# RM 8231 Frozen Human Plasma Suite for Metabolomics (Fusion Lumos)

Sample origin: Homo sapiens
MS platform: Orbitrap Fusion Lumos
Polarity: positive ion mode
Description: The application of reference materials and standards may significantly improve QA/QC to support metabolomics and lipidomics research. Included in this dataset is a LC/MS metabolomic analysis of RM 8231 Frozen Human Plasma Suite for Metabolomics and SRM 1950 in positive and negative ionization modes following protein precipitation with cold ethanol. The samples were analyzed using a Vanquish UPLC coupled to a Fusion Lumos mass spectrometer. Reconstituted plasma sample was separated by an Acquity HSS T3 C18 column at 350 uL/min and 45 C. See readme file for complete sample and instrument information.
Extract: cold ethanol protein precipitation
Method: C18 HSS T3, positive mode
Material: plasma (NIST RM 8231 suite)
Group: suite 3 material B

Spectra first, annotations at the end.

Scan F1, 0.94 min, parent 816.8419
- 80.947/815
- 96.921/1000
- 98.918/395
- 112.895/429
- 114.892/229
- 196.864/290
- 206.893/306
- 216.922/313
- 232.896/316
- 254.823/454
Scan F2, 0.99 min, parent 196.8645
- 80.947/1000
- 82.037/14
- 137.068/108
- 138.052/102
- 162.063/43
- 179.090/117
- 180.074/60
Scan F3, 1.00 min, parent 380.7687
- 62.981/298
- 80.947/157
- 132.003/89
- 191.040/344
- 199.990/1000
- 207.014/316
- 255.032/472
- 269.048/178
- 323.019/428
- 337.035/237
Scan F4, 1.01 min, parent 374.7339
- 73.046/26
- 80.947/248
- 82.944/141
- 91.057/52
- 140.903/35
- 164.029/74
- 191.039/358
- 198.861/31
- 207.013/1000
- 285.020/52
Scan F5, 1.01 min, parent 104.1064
- 58.065/203 <C3H8N+>
- 59.073/61
- 60.080/888 <C3H10N+>
- 104.106/1000 <precursor>

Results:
F1 (816.8419): No annotation.
F2 (196.8645): No annotation.
F3 (380.7687): Unassigned.
F4 (374.7339): No annotation.
F5 (104.1064): Ion formula C5H14NO+; adduct and structure open. Class: Organonitrogen compounds. May be an in-source fragment.
